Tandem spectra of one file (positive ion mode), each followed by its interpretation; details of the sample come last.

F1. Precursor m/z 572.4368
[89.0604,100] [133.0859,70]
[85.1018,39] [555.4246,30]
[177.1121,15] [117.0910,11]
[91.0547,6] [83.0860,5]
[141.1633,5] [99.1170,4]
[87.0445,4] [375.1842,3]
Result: Likely formula C28H58O10 ([M+NH4]+, ion C28H62NO10+). Elutes at 1418 s.
Assigned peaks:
  177.1121 C8H17O4+
  133.0859 C6H13O3+
  117.0910 C6H13O2+
  91.0547 C7H7+
  89.0604 C4H9O2+
  85.1018 C6H13+
  83.0860 C6H11+
Candidates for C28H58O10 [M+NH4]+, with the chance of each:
  CCCCCCCCCCOCCOCCOCCOCCOCCOCCOCCOCCOCCO 0.41
  CC(C)CCCCCCCOCCOCCOCCOCCOCCOCCOCCOCCOCCO 0.05
  other 0.54

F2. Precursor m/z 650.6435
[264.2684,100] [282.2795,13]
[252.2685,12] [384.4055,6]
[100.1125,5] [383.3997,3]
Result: Fragments are those of a ceramide. Mass fits Cer 18:1;O2/24:0, C42H83NO3, as [M+H]+. Double-bond positions are not determined. Elutes at 1626 s.
Assigned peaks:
  282.2795 C18H36NO+
  100.1125 C6H14N+

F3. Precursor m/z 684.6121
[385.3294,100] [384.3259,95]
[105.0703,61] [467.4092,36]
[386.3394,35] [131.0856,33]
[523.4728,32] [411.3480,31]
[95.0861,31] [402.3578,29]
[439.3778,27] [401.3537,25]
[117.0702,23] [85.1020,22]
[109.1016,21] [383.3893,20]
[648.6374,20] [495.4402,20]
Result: Level 3: TG 38:0 | C41H78O6 | [M+NH4]+. Only the total of carbons and double bonds is known. Elutes at 1609 s.
Assigned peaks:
  523.4728 C33H63O4+
  411.3480 C25H47O4+
  383.3893 C25H51O2+
  131.0856 C10H11+
  117.0702 C9H9+
  109.1016 C8H13+
  105.0703 C8H9+
  95.0861 C7H11+
  85.1020 C6H13+

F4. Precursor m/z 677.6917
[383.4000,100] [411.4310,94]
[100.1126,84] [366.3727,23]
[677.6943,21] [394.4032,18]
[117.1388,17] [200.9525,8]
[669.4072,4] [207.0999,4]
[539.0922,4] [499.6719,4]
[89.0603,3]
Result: Likely formula C44H88N2O2 ([M+H]+, ion C44H89N2O2+). Likely class: Fatty Acyls. Elutes at 1553 s.
Assigned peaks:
  677.6943 C44H89N2O2+ (precursor)
  383.4000 C24H51N2O+
  117.1388 C6H17N2+
  100.1126 C6H14N+
Candidates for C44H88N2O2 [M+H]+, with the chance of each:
  CCCCCCCCCCCCCCCCCCCC(=O)NCCCCCCNC(=O)CCCCCCCCCCCCCCCCC (in silico) 0.16
  other 0.84

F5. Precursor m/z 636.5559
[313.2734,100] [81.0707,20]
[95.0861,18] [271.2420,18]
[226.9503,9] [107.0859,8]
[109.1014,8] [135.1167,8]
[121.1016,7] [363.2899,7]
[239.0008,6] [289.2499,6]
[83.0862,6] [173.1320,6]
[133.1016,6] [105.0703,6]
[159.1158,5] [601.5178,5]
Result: [M+NH4]+ of DG 16:0_20:3, C39H70O5 (rule-based lipid annotation). Elutes at 1360 s.
Assigned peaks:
  363.2899 C23H39O3+
  135.1167 C10H15+
  133.1016 C10H13+
  121.1016 C9H13+
  109.1014 C8H13+
  107.0859 C8H11+
  105.0703 C8H9+
  95.0861 C7H11+
  83.0862 C6H11+
  81.0707 C6H9+

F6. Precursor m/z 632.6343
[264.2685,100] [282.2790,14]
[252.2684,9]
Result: Level 3: Cer 18:1;O2/24:0 | C42H83NO3 | [M+H-H2O]+. Elutes at 1631 s.

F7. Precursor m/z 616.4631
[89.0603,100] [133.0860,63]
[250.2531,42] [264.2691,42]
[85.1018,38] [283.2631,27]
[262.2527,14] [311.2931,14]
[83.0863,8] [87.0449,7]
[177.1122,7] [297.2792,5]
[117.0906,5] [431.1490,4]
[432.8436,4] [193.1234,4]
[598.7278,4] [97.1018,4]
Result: Composition C30H66NO11+; not identified further. Likely class: Organooxygen compounds. Elutes at 1471 s.
Assigned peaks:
  297.2792 C19H37O2+
  264.2691 C18H34N+
  250.2531 C17H32N+
  193.1234 C12H17O2+
  177.1122 C8H17O4+
  133.0860 C6H13O3+
  117.0906 C6H13O2+
  97.1018 C7H13+
  89.0603 C4H9O2+
  87.0449 C4H7O2+
  85.1018 C6H13+
  83.0863 C6H11+

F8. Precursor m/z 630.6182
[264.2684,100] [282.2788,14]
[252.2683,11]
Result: Level 3: Cer 18:1;O2/24:1 | C42H81NO3 | [M+H-H2O]+. Elutes at 1518 s.

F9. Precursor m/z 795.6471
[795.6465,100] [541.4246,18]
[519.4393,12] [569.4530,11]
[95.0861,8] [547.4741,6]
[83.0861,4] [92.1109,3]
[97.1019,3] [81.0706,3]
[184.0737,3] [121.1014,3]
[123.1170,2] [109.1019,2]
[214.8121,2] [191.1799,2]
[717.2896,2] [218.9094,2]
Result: Likely formula C49H88O6 ([M+Na]+, ion C49H88NaO6+). Elutes at 1692 s.
Assigned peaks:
  795.6465 C49H88NaO6+ (precursor)
  547.4741 C35H63O4+
  541.4246 C33H58NaO4+
  519.4393 C31H60NaO4+
  191.1799 C14H23+
  184.0737 C9H12O4+•
  123.1170 C9H15+
  121.1014 C9H13+
  109.1019 C8H13+
  97.1019 C7H13+
  95.0861 C7H11+
  83.0861 C6H11+
  81.0706 C6H9+

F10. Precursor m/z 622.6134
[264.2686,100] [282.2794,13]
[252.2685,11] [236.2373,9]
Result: Fragments are those of a ceramide. Mass fits Cer 18:1;O2/22:0, C40H79NO3, as [M+H]+. Elutes at 1540 s.
Assigned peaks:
  282.2794 C18H36NO+

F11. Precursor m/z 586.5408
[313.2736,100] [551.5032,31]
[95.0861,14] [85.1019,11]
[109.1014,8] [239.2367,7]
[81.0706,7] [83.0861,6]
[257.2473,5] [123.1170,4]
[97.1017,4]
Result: diacylglycerol; DG 16:0_16:0; C35H68O5; [M+NH4]+. Branching and the place of the chain on the backbone are not determined. Elutes at 1403 s.
Assigned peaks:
  123.1170 C9H15+
  109.1014 C8H13+
  95.0861 C7H11+
  85.1019 C6H13+
  83.0861 C6H11+
  81.0706 C6H9+

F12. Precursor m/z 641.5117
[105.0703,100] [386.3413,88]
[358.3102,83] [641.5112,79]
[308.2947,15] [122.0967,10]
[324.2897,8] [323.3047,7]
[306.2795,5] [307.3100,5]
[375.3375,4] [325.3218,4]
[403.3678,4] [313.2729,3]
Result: Tentative composition C39H70NaO5+. Elutes at 1357 s.
Assigned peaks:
  641.5112 C39H70NaO5+ (precursor)
  105.0703 C8H9+

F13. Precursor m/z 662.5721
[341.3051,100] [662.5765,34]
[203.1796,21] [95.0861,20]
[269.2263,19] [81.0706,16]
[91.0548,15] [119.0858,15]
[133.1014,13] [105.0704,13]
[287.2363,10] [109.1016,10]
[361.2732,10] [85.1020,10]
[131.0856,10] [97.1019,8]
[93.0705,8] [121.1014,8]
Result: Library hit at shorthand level: DG 18:0_20:4 | C41H72O5 | [M+NH4]+. Elutes at 1393 s.
Assigned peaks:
  662.5765 C41H76NO5+ (precursor)
  203.1796 C15H23+
  133.1014 C10H13+
  131.0856 C10H11+
  121.1014 C9H13+
  119.0858 C9H11+
  109.1016 C8H13+
  105.0704 C8H9+
  97.1019 C7H13+
  95.0861 C7H11+
  93.0705 C7H9+
  91.0548 C7H7+

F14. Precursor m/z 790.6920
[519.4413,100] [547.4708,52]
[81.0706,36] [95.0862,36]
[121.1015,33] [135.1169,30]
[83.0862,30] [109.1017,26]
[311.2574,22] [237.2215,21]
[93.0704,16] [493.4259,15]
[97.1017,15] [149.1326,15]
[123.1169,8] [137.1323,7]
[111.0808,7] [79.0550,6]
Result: Likely formula C49H88O6 ([M+NH4]+, ion C49H92NO6+). Elutes at 1692 s.
Assigned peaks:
  519.4413 C33H59O4+
  493.4259 C31H57O4+
  237.2215 C16H29O+
  149.1326 C11H17+
  137.1323 C10H17+
  135.1169 C10H15+
  123.1169 C9H15+
  121.1015 C9H13+
  111.0808 C7H11O+
  109.1017 C8H13+
  97.1017 C7H13+
  95.0862 C7H11+
  93.0704 C7H9+
  83.0862 C6H11+
  81.0706 C6H9+
  79.0550 C6H7+

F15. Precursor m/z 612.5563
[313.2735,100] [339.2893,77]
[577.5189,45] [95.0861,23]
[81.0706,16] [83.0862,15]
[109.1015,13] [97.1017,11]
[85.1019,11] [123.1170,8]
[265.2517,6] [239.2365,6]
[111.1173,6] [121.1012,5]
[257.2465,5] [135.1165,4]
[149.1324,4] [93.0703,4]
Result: diacylglycerol; DG 16:0_18:1; C37H70O5; [M+NH4]+. Elutes at 1370 s.
Assigned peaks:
  149.1324 C11H17+
  135.1165 C10H15+
  123.1170 C9H15+
  121.1012 C9H13+
  111.1173 C8H15+
  109.1015 C8H13+
  97.1017 C7H13+
  95.0861 C7H11+
  85.1019 C6H13+
  83.0862 C6H11+
  81.0706 C6H9+

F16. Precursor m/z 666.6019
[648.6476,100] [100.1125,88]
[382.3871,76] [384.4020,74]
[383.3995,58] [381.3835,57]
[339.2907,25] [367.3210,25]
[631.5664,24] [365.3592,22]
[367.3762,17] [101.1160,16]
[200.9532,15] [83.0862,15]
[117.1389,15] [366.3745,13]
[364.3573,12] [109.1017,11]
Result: Precursor ion composition C41H80NO5+; no structure assigned. Elutes at 1474 s.
Assigned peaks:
  367.3210 C23H43O3+
  366.3745 C24H48NO+
  339.2907 C21H39O3+
  109.1017 C8H13+
  100.1125 C6H14N+
  83.0862 C6H11+

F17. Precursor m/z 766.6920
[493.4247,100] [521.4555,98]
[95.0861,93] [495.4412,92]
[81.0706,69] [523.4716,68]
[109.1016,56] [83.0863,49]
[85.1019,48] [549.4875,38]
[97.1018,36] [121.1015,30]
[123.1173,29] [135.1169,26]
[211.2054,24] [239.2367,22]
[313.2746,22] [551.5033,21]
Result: Level 3: TG 44:1 | C47H88O6 | [M+NH4]+. Elutes at 1779 s.
Assigned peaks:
  313.2746 C19H37O3+
  135.1169 C10H15+
  123.1173 C9H15+
  121.1015 C9H13+
  109.1016 C8H13+
  97.1018 C7H13+
  95.0861 C7H11+
  85.1019 C6H13+
  83.0863 C6H11+
  81.0706 C6H9+

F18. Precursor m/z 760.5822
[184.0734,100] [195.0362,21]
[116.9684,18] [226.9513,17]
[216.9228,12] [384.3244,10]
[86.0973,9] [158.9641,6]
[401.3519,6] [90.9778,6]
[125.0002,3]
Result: [M+H]+ of PC 34:1, C42H82NO8P (rule-based lipid annotation). Elutes at 1409 s.
Assigned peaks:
  184.0734 C5H15NO4P+
  86.0973 C5H12N+

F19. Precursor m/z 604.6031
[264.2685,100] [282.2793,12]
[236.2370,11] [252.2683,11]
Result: Head-group and chain ions give ceramide: Cer 18:1;O2/22:0, C40H79NO3, [M+H-H2O]+. Double-bond positions are not determined. Elutes at 1538 s.

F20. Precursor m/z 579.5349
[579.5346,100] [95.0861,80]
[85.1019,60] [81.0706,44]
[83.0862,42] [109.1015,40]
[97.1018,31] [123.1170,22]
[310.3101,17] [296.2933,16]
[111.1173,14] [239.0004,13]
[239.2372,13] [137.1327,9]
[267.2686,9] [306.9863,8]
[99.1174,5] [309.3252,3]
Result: Composition C37H71O4+; not identified further. Elutes at 1488 s.
Assigned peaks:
  579.5346 C37H71O4+ (precursor)
  267.2686 C18H35O+
  239.2372 C16H31O+
  137.1327 C10H17+
  123.1170 C9H15+
  111.1173 C8H15+
  109.1015 C8H13+
  99.1174 C7H15+
  97.1018 C7H13+
  95.0861 C7H11+
  85.1019 C6H13+
  83.0862 C6H11+
  81.0706 C6H9+

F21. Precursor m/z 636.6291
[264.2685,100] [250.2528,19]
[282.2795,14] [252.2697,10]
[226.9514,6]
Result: ceramide; Cer 18:1;O2/23:0; C41H81NO3; [M+H]+. Elutes at 1589 s.
Assigned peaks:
  282.2795 C18H36NO+
  252.2697 C17H34N+

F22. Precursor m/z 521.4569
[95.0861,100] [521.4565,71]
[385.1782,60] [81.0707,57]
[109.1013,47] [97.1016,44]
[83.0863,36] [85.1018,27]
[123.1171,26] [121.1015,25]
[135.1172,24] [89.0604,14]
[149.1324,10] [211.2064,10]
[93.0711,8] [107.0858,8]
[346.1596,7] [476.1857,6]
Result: Likely formula C33H62O5 ([M+H-H2O]+, ion C33H61O4+). Likely class: Glycerolipids. Elutes at 1752 s.
Assigned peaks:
  521.4565 C33H61O4+ (precursor)
  211.2064 C14H27O+
  149.1324 C11H17+
  135.1172 C10H15+
  123.1171 C9H15+
  121.1015 C9H13+
  109.1013 C8H13+
  107.0858 C8H11+
  97.1016 C7H13+
  95.0861 C7H11+
  93.0711 C7H9+
  85.1018 C6H13+
  83.0863 C6H11+
  81.0707 C6H9+

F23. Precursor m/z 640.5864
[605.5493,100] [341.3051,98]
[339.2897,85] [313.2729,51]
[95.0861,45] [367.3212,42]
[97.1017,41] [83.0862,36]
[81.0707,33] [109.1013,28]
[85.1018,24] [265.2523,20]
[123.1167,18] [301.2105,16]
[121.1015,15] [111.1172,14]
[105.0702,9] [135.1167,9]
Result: diacylglycerol; DG 36:1; C39H74O5; [M+NH4]+. Elutes at 1503 s.
Assigned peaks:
  367.3212 C23H43O3+
  339.2897 C21H39O3+
  135.1167 C10H15+
  123.1167 C9H15+
  121.1015 C9H13+
  111.1172 C8H15+
  109.1013 C8H13+
  105.0702 C8H9+
  97.1017 C7H13+
  95.0861 C7H11+
  85.1018 C6H13+
  83.0862 C6H11+
  81.0707 C6H9+

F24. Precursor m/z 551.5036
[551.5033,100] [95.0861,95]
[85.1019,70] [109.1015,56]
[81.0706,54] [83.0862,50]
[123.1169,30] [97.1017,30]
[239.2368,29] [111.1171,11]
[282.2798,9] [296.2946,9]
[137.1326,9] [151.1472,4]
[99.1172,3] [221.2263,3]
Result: Composition C35H67O4+; not identified further. Elutes at 1376 s.
Assigned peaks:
  551.5033 C35H67O4+ (precursor)
  137.1326 C10H17+
  123.1169 C9H15+
  111.1171 C8H15+
  109.1015 C8H13+
  97.1017 C7H13+
  95.0861 C7H11+
  85.1019 C6H13+
  83.0862 C6H11+
  81.0706 C6H9+

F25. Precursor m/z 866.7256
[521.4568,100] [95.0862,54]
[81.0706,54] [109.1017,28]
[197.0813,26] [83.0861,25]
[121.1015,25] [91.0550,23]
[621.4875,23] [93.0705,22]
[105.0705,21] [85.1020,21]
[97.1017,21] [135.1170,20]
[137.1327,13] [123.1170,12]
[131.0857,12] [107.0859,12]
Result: C55H92O6, [M+NH4]+: TG 52:7 or an isomer (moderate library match). Elutes at 1712 s.
Assigned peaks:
  521.4568 C33H61O4+
  137.1327 C10H17+
  135.1170 C10H15+
  131.0857 C10H11+
  123.1170 C9H15+
  121.1015 C9H13+
  109.1017 C8H13+
  107.0859 C8H11+
  105.0705 C8H9+
  97.1017 C7H13+
  95.0862 C7H11+
  93.0705 C7H9+
  91.0550 C7H7+

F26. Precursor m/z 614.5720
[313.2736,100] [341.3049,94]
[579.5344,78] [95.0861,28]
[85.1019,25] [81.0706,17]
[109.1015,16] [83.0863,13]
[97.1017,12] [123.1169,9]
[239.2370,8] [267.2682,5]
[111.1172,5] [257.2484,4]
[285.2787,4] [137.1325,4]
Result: diacylglycerol; DG 16:0_18:0; C37H72O5; [M+NH4]+. Elutes at 1504 s.
Assigned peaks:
  239.2370 C16H31O+
  123.1169 C9H15+
  111.1172 C8H15+
  109.1015 C8H13+
  97.1017 C7H13+
  95.0861 C7H11+
  85.1019 C6H13+
  83.0863 C6H11+
  81.0706 C6H9+

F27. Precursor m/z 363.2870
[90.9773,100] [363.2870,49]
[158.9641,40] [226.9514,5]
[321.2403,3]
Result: No confident match or formula. Elutes at 1488 s.

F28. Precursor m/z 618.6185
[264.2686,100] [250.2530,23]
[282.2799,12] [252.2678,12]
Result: Level 3: Cer 18:1;O2/23:0 | C41H81NO3 | [M+H-H2O]+. Elutes at 1587 s.
Assigned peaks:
  282.2799 C18H36NO+
  250.2530 C17H32N+

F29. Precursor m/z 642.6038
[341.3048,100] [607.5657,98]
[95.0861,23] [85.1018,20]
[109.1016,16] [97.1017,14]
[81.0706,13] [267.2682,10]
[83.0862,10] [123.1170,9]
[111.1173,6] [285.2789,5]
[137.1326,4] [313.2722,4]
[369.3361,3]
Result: Level 3: DG 18:0_18:0 | C39H76O5 | [M+NH4]+. Elutes at 1605 s.
Assigned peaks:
  137.1326 C10H17+
  123.1170 C9H15+
  111.1173 C8H15+
  109.1016 C8H13+
  97.1017 C7H13+
  95.0861 C7H11+
  85.1018 C6H13+
  83.0862 C6H11+
  81.0706 C6H9+

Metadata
Species: Homo sapiens
Instrument: Exactive (Thermo Scientific)
Preparation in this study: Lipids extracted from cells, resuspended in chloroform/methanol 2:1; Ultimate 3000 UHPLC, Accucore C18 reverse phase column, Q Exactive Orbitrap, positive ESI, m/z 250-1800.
Sample: extract: chloroform/methanol; treatment: palmitate; strain: HepG2; material: hepatoma cells
Data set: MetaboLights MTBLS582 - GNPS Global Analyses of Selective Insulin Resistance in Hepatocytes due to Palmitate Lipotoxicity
